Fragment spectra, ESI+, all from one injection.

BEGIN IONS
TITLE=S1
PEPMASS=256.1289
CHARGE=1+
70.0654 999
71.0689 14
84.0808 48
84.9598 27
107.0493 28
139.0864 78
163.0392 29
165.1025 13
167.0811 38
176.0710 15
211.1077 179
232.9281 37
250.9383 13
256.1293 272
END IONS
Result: Ion formula C11H18N3O4+; adduct and structure open. Eluted at 1.4 min.
Annotated peaks: 70.0654 = C4H8N+; 84.0808 = C5H10N+; 139.0864 = C7H11N2O+; 211.1077 = C10H15N2O3+; 256.1293 = C11H18N3O4+ (precursor)

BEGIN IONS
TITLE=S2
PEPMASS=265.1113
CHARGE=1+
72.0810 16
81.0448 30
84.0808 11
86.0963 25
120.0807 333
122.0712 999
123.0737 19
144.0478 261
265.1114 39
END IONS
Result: Ion formula C12H17N4OS+; adduct and structure open. Class: Diazines. Eluted at 1.4 min.
Annotated peaks: 120.0807 = C8H10N+; 122.0712 = C6H8N3+; 144.0478 = C6H10NOS+; 265.1114 = C12H17N4OS+ (precursor)

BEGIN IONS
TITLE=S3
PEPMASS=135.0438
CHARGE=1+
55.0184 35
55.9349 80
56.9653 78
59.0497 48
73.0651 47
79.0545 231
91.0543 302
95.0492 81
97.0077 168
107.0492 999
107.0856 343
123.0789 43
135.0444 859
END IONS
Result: Ion formula C8H7O2+; adduct and structure open. Eluted at 1.4 min.
Annotated peaks: 79.0545 = C6H7+; 91.0543 = C7H7+; 107.0492 = C7H7O+; 135.0444 = C8H7O2+ (precursor)

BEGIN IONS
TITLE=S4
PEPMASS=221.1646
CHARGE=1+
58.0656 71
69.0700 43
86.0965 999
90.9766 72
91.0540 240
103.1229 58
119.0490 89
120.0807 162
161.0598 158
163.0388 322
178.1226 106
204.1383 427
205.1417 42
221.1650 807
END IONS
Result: Likely formula C13H20N2O ([M+H]+, ion C13H21N2O+). Class: Benzene and substituted derivatives. Eluted at 1.5 min.
Structure candidates for C13H20N2O [M+H]+, most likely first: N-(5-aminopentyl)-2-phenylacetamide, NCCCCCNC(=O)Cc1ccccc1 (in silico): 0.23; other: 0.77
Annotated peaks: 58.0656 = C3H8N+; 69.0700 = C5H9+; 86.0965 = C5H12N+; 91.0540 = C7H7+; 103.1229 = C5H15N2+; 119.0490 = C8H7O+; 120.0807 = C8H10N+; 178.1226 = C11H16NO+; 204.1383 = C13H18NO+; 221.1650 = C13H21N2O+ (precursor)

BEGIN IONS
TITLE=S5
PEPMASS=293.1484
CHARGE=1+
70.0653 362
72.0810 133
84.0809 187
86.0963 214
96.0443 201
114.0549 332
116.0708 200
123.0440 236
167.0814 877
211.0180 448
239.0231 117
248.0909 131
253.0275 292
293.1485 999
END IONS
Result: Ion formula C15H21N2O4+; adduct and structure open. Eluted at 1.5 min.
Structure candidates for C15H20N2O4 [M+H]+, most likely first: O=C(O)C1CCCN1C(=O)CCCCn1ccccc1=O: 0.16; other: 0.84
Annotated peaks: 70.0653 = C4H8N+; 72.0810 = C4H10N+; 84.0809 = C5H10N+; 86.0963 = C5H12N+; 96.0443 = C5H6NO+; 114.0549 = C5H8NO2+; 116.0708 = C5H10NO2+; 123.0440 = C7H7O2+; 167.0814 = C8H11N2O2+; 248.0909 = C13H14NO4+; 293.1485 = C15H21N2O4+ (precursor)

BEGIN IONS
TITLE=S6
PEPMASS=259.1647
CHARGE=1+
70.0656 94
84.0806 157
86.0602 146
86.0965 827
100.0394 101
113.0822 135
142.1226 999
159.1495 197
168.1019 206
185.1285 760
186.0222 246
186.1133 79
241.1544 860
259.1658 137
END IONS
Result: Likely formula C12H22N2O4 ([M+H]+, ion C12H23N2O4+). Class: Carboxylic acids and derivatives. Eluted at 1.5 min.
Structure candidates for C12H22N2O4 [M+H]+, most likely first: CCC(=O)NCCCCCNC(=O)CCC(=O)O (in silico): 0.22; other: 0.78
Annotated peaks: 70.0656 = C4H8N+; 84.0806 = C5H10N+; 86.0602 = C4H8NO+; 86.0965 = C5H12N+; 100.0394 = C4H6NO2+; 142.1226 = C8H16NO+; 159.1495 = C8H19N2O+; 168.1019 = C9H14NO2+; 185.1285 = C9H17N2O2+; 186.1133 = C9H16NO3+; 241.1544 = C12H21N2O3+; 259.1658 = C12H23N2O4+ (precursor)

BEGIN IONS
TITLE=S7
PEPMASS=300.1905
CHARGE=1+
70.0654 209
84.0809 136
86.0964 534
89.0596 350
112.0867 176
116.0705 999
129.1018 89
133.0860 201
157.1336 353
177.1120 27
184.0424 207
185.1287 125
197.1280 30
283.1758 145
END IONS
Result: Likely formula C14H25N3O4 ([M+H]+, ion C14H26N3O4+). Class: Carboxylic acids and derivatives. Eluted at 1.5 min.
Structure candidates for C14H25N3O4 [M+H]+, most likely first: Ala-Ile-Pro, CCC(C)C(NC(=O)C(C)N)C(=O)N1CCCC1C(=O)O: 0.50; Ala-Leu-Pro, CC(C)CC(NC(=O)C(C)N)C(=O)N1CCCC1C(=O)O: 0.04; Leu-Ala-Pro, CC(C)CC(N)C(=O)NC(C)C(=O)N1CCCC1C(=O)O: 0.03; other: 0.43
Annotated peaks: 70.0654 = C4H8N+; 84.0809 = C5H10N+; 86.0964 = C5H12N+; 112.0867 = C5H10N3+; 116.0705 = C5H10NO2+; 129.1018 = C6H13N2O+; 157.1336 = C8H17N2O+; 185.1287 = C9H17N2O2+

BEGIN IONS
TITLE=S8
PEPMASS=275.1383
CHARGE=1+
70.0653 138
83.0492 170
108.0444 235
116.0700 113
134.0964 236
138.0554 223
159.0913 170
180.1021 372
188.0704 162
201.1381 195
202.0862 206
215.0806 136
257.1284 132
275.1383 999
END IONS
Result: Likely formula C15H18N2O3 ([M+H]+, ion C15H19N2O3+). Eluted at 1.5 min.
Annotated peaks: 70.0653 = C4H8N+; 83.0492 = C5H7O+; 108.0444 = C6H6NO+; 116.0700 = C5H10NO2+; 134.0964 = C9H12N+; 138.0554 = C7H8NO2+; 159.0913 = C10H11N2+; 180.1021 = C10H14NO2+; 188.0704 = C11H10NO2+; 201.1381 = C13H17N2+; 202.0862 = C12H12NO2+; 215.0806 = C12H11N2O2+; 257.1284 = C15H17N2O2+; 275.1383 = C15H19N2O3+ (precursor)

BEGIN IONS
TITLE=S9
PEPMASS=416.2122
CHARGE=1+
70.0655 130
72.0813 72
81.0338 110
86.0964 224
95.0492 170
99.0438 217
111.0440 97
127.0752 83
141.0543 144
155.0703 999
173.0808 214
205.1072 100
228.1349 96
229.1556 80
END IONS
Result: Ion formula C16H34NO11+; adduct and structure open. Eluted at 1.6 min.
Annotated peaks: 81.0338 = C5H5O+; 95.0492 = C6H7O+; 99.0438 = C5H7O2+; 111.0440 = C6H7O2+; 127.0752 = C7H11O2+; 141.0543 = C7H9O3+; 155.0703 = C8H11O3+; 173.0808 = C8H13O4+; 205.1072 = C9H17O5+

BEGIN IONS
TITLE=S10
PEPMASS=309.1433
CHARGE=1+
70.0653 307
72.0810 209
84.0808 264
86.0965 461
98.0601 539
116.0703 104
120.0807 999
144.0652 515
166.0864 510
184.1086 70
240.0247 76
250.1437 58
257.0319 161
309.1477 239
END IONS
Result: Likely formula C15H20N2O5 ([M+H]+, ion C15H21N2O5+). Class: Carboxylic acids and derivatives. Eluted at 1.6 min.
Structure candidates for C15H20N2O5 [M+H]+, most likely first: CNC(CCC(=O)NC(Cc1ccccc1)C(=O)O)C(=O)O (in silico): 0.17; other: 0.83
Annotated peaks: 70.0653 = C4H8N+; 72.0810 = C4H10N+; 84.0808 = C5H10N+; 86.0965 = C5H12N+; 98.0601 = C5H8NO+; 116.0703 = C5H10NO2+; 120.0807 = C8H10N+; 144.0652 = C6H10NO3+; 166.0864 = C9H12NO2+; 250.1437 = C14H20NO3+; 309.1477 = C15H21N2O5+ (precursor)

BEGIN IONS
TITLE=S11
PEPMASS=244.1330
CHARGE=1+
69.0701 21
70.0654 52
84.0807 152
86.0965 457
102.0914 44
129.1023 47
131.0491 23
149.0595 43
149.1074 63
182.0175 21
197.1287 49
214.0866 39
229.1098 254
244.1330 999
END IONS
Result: Ion formula C15H18NO2+; adduct and structure open. Eluted at 1.6 min.
Structure candidates for C15H17NO2 [M+H]+, most likely first: 4-methoxy-N-(4-methoxyphenyl)-N-methylaniline, COc1ccc(N(C)c2ccc(OC)cc2)cc1: 0.10; 5,8-dimethoxy-1,2,3,4-tetrahydroacridine, COc1ccc(OC)c2nc3c(cc12)CCCC3: 0.08; other: 0.82
Annotated peaks: 69.0701 = C5H9+; 70.0654 = C4H8N+; 84.0807 = C5H10N+; 86.0965 = C5H12N+; 102.0914 = C5H12NO+; 131.0491 = C9H7O+; 149.0595 = C9H9O2+; 214.0866 = C13H12NO2+; 229.1098 = C14H15NO2+•; 244.1330 = C15H18NO2+ (precursor)

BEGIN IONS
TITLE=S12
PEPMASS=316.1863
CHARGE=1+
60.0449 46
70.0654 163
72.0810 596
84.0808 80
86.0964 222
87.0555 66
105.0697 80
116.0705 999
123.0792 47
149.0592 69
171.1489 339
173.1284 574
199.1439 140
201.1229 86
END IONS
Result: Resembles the [M+H]+ spectrum of Leucylproline (CC(C)CC(N)C(=O)N1CCCC1C(=O)O, m/z 229.1547); the precursor differs by +C3H5NO2. Formula C14H25N3O5, [M+H]+. The scaffold is a hypothesis. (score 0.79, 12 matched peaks). Eluted at 1.6 min.
Annotated peaks: 70.0654 = C4H8N+; 72.0810 = C4H10N+; 84.0808 = C5H10N+; 86.0964 = C5H12N+; 105.0697 = C8H9+; 116.0705 = C5H10NO2+; 173.1284 = C8H17N2O2+

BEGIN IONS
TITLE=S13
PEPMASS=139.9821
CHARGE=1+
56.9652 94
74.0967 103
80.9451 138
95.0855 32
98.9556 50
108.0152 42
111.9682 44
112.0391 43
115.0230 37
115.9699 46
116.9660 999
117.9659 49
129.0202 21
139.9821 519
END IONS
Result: Unknown. Eluted at 1.6 min.

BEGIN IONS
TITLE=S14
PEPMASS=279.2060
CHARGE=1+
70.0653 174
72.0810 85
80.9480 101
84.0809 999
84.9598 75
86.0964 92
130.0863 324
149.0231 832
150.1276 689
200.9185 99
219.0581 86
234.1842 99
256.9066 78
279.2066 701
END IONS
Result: Ion formula C16H27N2O2+; adduct and structure open. Class: Carboxylic acids and derivatives. Eluted at 1.6 min.
Annotated peaks: 70.0653 = C4H8N+; 72.0810 = C4H10N+; 84.0809 = C5H10N+; 86.0964 = C5H12N+; 130.0863 = C6H12NO2+; 150.1276 = C10H16N+; 234.1842 = C15H24NO+; 279.2066 = C16H27N2O2+ (precursor)

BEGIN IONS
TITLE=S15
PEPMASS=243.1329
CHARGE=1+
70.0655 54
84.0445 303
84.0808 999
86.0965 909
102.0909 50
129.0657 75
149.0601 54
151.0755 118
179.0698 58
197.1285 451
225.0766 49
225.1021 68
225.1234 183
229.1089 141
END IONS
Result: Likely formula C11H18N2O4 ([M+H]+, ion C11H19N2O4+). Eluted at 1.7 min.
Structure candidates for C11H18N2O4 [M+H]+, most likely first: CC(C)CC1NC(=O)C(CCC(=O)O)NC1=O: 0.18; other: 0.82
Annotated peaks: 70.0655 = C4H8N+; 84.0445 = C4H6NO+; 84.0808 = C5H10N+; 86.0965 = C5H12N+; 102.0909 = C5H12NO+; 129.0657 = C5H9N2O2+; 149.0601 = C9H9O2+; 151.0755 = C9H11O2+; 179.0698 = C10H11O3+; 197.1285 = C10H17N2O2+; 225.1234 = C11H17N2O3+

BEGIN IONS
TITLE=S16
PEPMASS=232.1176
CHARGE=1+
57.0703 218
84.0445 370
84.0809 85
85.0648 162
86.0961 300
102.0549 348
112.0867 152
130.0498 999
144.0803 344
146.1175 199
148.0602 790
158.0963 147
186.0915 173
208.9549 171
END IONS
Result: Likely formula C10H17NO5 ([M+H]+, ion C10H18NO5+). Class: Carboxylic acids and derivatives. Eluted at 1.7 min.
Structure candidates for C10H17NO5 [M+H]+, most likely first: CC(C)CC(=O)NC(CCC(=O)O)C(=O)O: 0.32; Glu-C5:0, CCCCC(=O)NC(CCC(=O)O)C(=O)O (in silico): 0.03; other: 0.65
Annotated peaks: 57.0703 = C4H9+; 84.0445 = C4H6NO+; 84.0809 = C5H10N+; 85.0648 = C5H9O+; 86.0961 = C5H12N+; 102.0549 = C4H8NO2+; 130.0498 = C5H8NO3+; 146.1175 = C7H16NO2+; 148.0602 = C5H10NO4+

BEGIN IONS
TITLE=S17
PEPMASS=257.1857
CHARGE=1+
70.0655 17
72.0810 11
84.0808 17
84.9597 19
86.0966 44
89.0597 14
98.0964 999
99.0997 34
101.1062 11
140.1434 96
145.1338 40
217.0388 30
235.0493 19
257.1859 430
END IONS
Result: Likely formula C13H24N2O3 ([M+H]+, ion C13H25N2O3+). Class: Carboxylic acids and derivatives. Eluted at 1.7 min.
Annotated peaks: 86.0966 = C5H12N+; 98.0964 = C6H12N+; 140.1434 = C9H18N+; 257.1859 = C13H25N2O3+ (precursor)

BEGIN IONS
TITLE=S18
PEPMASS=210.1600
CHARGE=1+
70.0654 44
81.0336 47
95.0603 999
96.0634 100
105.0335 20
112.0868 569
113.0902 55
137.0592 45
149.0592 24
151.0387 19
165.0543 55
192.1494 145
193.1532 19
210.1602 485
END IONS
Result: Likely formula C11H19N3O ([M+H]+, ion C11H20N3O+). Class: Fatty Acyls. Eluted at 1.7 min.
Annotated peaks: 70.0654 = C4H8N+; 81.0336 = C5H5O+; 95.0603 = C5H7N2+; 112.0868 = C5H10N3+; 192.1494 = C11H18N3+; 210.1602 = C11H20N3O+ (precursor)

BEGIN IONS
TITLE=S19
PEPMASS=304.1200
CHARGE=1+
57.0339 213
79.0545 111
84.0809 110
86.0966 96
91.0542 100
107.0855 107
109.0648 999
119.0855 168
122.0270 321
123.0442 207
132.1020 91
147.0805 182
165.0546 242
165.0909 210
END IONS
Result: Likely formula C13H21NO5S ([M+H]+, ion C13H22NO5S+). Eluted at 1.7 min.
Annotated peaks: 57.0339 = C3H5O+; 79.0545 = C6H7+; 84.0809 = C5H10N+; 86.0966 = C5H12N+; 91.0542 = C7H7+; 107.0855 = C8H11+; 109.0648 = C7H9O+; 119.0855 = C9H11+; 122.0270 = C3H8NO2S+; 123.0442 = C7H7O2+; 132.1020 = C6H14NO2+; 147.0805 = C10H11O+; 165.0546 = C9H9O3+; 165.0909 = C10H13O2+

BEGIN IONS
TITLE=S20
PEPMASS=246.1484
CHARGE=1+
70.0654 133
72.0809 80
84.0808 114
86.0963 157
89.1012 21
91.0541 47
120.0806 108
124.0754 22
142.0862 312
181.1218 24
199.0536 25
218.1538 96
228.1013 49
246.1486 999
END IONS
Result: Ion formula C15H20NO2+; adduct and structure open. Eluted at 1.8 min.
Annotated peaks: 70.0654 = C4H8N+; 72.0809 = C4H10N+; 84.0808 = C5H10N+; 86.0963 = C5H12N+; 91.0541 = C7H7+; 120.0806 = C8H10N+; 124.0754 = C7H10NO+; 142.0862 = C7H12NO2+; 181.1218 = C11H17O2+; 218.1538 = C14H20NO+; 246.1486 = C15H20NO2+ (precursor)

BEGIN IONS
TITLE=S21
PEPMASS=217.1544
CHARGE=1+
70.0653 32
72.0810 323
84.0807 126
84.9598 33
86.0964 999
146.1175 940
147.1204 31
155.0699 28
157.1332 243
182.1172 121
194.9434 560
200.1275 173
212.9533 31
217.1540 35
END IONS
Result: Likely formula C10H20N2O3 ([M+H]+, ion C10H21N2O3+). Class: Carboxylic acids and derivatives. Eluted at 1.8 min.
Annotated peaks: 72.0810 = C4H10N+; 84.0807 = C5H10N+; 86.0964 = C5H12N+; 146.1175 = C7H16NO2+; 157.1332 = C8H17N2O+; 182.1172 = C10H16NO2+; 200.1275 = C10H18NO3+; 217.1540 = C10H21N2O3+ (precursor)

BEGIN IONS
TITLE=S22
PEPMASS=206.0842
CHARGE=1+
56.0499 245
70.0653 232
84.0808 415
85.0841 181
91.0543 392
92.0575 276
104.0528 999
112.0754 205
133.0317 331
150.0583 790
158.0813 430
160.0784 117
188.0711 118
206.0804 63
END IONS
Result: Likely formula C8H15NO3S ([M+H]+, ion C8H16NO3S+). Class: Carboxylic acids and derivatives. Eluted at 1.8 min.
Structure candidates for C8H15NO3S [M+H]+, most likely first: N-propanoyl-methionine, CCC(=O)NC(CCSC)C(=O)O: 0.17; other: 0.83
Annotated peaks: 56.0499 = C3H6N+; 70.0653 = C4H8N+; 84.0808 = C5H10N+; 91.0543 = C7H7+; 104.0528 = C4H10NS+; 112.0754 = C6H10NO+; 133.0317 = C5H9O2S+; 150.0583 = C5H12NO2S+; 158.0813 = C7H12NO3+; 160.0784 = C7H14NOS+

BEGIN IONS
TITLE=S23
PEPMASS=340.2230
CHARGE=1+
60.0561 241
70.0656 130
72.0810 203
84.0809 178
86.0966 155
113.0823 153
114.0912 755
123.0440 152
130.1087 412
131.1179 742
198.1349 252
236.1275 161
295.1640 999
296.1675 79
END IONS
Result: Likely formula C17H26N2O4 ([M+NH4]+, ion C17H30N3O4+). Eluted at 1.8 min.
Annotated peaks: 70.0656 = C4H8N+; 72.0810 = C4H10N+; 84.0809 = C5H10N+; 86.0966 = C5H12N+; 114.0912 = C6H12NO+; 123.0440 = C7H7O2+; 131.1179 = C6H15N2O+; 236.1275 = C13H18NO3+; 295.1640 = C15H23N2O4+

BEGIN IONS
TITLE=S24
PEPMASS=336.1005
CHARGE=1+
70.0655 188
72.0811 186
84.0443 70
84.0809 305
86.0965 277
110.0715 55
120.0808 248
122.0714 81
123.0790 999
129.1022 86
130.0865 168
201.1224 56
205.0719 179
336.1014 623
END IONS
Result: Level 4: C15H17N3O4S | [M+H]+. Eluted at 1.8 min.
Annotated peaks: 70.0655 = C4H8N+; 72.0811 = C4H10N+; 84.0443 = C4H6NO+; 84.0809 = C5H10N+; 86.0965 = C5H12N+; 110.0715 = C5H8N3+; 120.0808 = C8H10N+; 122.0714 = C6H8N3+; 123.0790 = C6H9N3+•; 129.1022 = C6H13N2O+; 130.0865 = C6H12NO2+; 336.1014 = C15H18N3O4S+ (precursor)

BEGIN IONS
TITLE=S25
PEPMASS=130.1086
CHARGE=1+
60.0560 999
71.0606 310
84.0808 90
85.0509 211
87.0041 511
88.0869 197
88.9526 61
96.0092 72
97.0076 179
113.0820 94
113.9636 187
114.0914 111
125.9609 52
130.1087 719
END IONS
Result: Likely formula C4H11N5 ([M+H]+, ion C4H12N5+). Class: Organonitrogen compounds. Eluted at 1.8 min.
Annotated peaks: 71.0606 = C3H7N2+; 88.0869 = C3H10N3+; 113.0820 = C4H9N4+; 130.1087 = C4H12N5+ (precursor)

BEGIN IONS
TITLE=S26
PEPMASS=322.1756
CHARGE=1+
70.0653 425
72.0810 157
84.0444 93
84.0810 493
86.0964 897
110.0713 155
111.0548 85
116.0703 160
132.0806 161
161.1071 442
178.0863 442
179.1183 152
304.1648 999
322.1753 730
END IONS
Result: Best ion formula, uncertain: C16H24N3O4+. Eluted at 1.9 min.
Annotated peaks: 70.0653 = C4H8N+; 72.0810 = C4H10N+; 84.0444 = C4H6NO+; 84.0810 = C5H10N+; 86.0964 = C5H12N+; 110.0713 = C5H8N3+; 111.0548 = C5H7N2O+; 116.0703 = C5H10NO2+; 132.0806 = C9H10N+; 161.1071 = C10H13N2+; 178.0863 = C10H12NO2+; 179.1183 = C10H15N2O+; 304.1648 = C16H22N3O3+; 322.1753 = C16H24N3O4+ (precursor)

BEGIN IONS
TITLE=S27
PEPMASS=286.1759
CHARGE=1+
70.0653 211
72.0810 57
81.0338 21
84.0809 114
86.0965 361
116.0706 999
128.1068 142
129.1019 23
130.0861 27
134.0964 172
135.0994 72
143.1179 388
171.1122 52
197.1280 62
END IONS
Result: Likely formula C13H23N3O4 ([M+H]+, ion C13H24N3O4+). Eluted at 1.9 min.
Structure candidates for C13H23N3O4 [M+H]+, most likely first: Gly-Ile-Pro, CCC(C)C(NC(=O)CN)C(=O)N1CCCC1C(=O)O: 0.33; CC(C)CC(N)C(=O)NCC(=O)N1CCCC1C(=O)O: 0.04; Gly-Leu-Pro, CC(C)CC(NC(=O)CN)C(=O)N1CCCC1C(=O)O: 0.04; other: 0.59
Annotated peaks: 70.0653 = C4H8N+; 72.0810 = C4H10N+; 84.0809 = C5H10N+; 86.0965 = C5H12N+; 116.0706 = C5H10NO2+; 128.1068 = C7H14NO+; 134.0964 = C9H12N+; 143.1179 = C7H15N2O+; 171.1122 = C8H15N2O2+; 197.1280 = C10H17N2O2+

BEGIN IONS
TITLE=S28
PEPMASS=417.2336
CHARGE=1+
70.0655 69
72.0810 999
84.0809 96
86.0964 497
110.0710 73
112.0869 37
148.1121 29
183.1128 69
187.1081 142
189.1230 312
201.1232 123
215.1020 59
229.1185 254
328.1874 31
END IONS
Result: Likely formula C18H32N4O7 ([M+H]+, ion C18H33N4O7+). Eluted at 1.9 min.
Annotated peaks: 70.0655 = C4H8N+; 72.0810 = C4H10N+; 84.0809 = C5H10N+; 86.0964 = C5H12N+; 110.0710 = C5H8N3+; 183.1128 = C9H15N2O2+; 187.1081 = C8H15N2O3+; 189.1230 = C8H17N2O3+; 201.1232 = C9H17N2O3+; 215.1020 = C9H15N2O4+; 229.1185 = C10H17N2O4+

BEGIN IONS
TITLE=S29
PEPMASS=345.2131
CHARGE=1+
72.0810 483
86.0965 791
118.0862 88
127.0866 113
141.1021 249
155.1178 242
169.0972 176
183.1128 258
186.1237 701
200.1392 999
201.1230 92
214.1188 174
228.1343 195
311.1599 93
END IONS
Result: Likely formula C15H28N4O5 ([M+H]+, ion C15H29N4O5+). Eluted at 2.0 min.
Annotated peaks: 72.0810 = C4H10N+; 86.0965 = C5H12N+; 118.0862 = C5H12NO2+; 127.0866 = C6H11N2O+; 141.1021 = C7H13N2O+; 155.1178 = C8H15N2O+; 169.0972 = C8H13N2O2+; 183.1128 = C9H15N2O2+; 186.1237 = C8H16N3O2+; 200.1392 = C9H18N3O2+; 201.1230 = C9H17N2O3+; 214.1188 = C9H16N3O3+; 228.1343 = C10H18N3O3+

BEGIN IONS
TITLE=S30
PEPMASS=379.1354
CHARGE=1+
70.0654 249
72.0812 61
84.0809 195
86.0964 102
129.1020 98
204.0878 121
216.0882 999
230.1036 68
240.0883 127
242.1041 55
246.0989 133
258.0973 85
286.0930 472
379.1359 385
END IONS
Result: Likely formula C15H18N6O6 ([M+H]+, ion C15H19N6O6+). Eluted at 2.0 min.
Structure candidates for C15H18N6O6 [M+H]+, most likely first: COC(=O)NC(C(=O)O)C(O)Cc1c(C)nc2n(C)c3nc[nH]c3c(=O)n12 (in silico): 0.22; other: 0.78
Annotated peaks: 70.0654 = C4H8N+; 72.0812 = C4H10N+; 84.0809 = C5H10N+; 86.0964 = C5H12N+; 129.1020 = C6H13N2O+; 204.0878 = C9H10N5O+; 216.0882 = C10H10N5O+; 230.1036 = C11H12N5O+; 240.0883 = C12H10N5O+; 242.1041 = C12H12N5O+; 246.0989 = C11H12N5O2+; 286.0930 = C13H12N5O3+; 379.1359 = C15H19N6O6+ (precursor)

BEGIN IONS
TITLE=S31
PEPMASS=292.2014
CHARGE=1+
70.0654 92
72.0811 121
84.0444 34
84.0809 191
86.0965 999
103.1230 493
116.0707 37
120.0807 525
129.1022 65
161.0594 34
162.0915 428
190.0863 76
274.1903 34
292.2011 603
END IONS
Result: Likely formula C16H25N3O2 ([M+H]+, ion C16H26N3O2+). Class: Carboxylic acids and derivatives. Eluted at 2.0 min.
Structure candidates for C16H25N3O2 [M+H]+, most likely first: CC(=O)NC(Cc1ccccc1)C(=O)NCCCCCN (in silico): 0.22; other: 0.78
Annotated peaks: 70.0654 = C4H8N+; 72.0811 = C4H10N+; 84.0809 = C5H10N+; 86.0965 = C5H12N+; 103.1230 = C5H15N2+; 120.0807 = C8H10N+; 129.1022 = C6H13N2O+; 162.0915 = C10H12NO+; 190.0863 = C11H12NO2+; 292.2011 = C16H26N3O2+ (precursor)

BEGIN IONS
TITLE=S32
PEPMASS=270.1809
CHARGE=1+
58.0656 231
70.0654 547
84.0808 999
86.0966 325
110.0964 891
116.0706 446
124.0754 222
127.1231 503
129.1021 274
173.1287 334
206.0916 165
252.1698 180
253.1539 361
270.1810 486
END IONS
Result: Likely formula C13H23N3O3 ([M+H]+, ion C13H24N3O3+). Class: Carboxylic acids and derivatives. Eluted at 2.0 min.
Annotated peaks: 58.0656 = C3H8N+; 70.0654 = C4H8N+; 84.0808 = C5H10N+; 86.0966 = C5H12N+; 110.0964 = C7H12N+; 116.0706 = C5H10NO2+; 124.0754 = C7H10NO+; 127.1231 = C7H15N2+; 129.1021 = C6H13N2O+; 173.1287 = C8H17N2O2+; 252.1698 = C13H22N3O2+; 253.1539 = C13H21N2O3+; 270.1810 = C13H24N3O3+ (precursor)

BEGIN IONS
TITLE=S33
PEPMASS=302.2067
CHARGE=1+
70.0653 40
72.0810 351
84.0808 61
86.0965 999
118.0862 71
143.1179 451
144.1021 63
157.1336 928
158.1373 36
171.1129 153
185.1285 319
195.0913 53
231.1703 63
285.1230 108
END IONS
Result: Likely formula C14H27N3O4 ([M+H]+, ion C14H28N3O4+). Eluted at 2.1 min.
Annotated peaks: 70.0653 = C4H8N+; 72.0810 = C4H10N+; 84.0808 = C5H10N+; 86.0965 = C5H12N+; 118.0862 = C5H12NO2+; 143.1179 = C7H15N2O+; 144.1021 = C7H14NO2+; 157.1336 = C8H17N2O+; 171.1129 = C8H15N2O2+; 185.1285 = C9H17N2O2+; 231.1703 = C11H23N2O3+

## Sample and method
Organism: Homo sapiens
Acquired on: Q Exactive
Method: C18 RP UHPLC positive, Q Exactive
Treatment: stored dry (no buffer)
Material: stool
Title: Neurogerm Core buffer-stored samples.
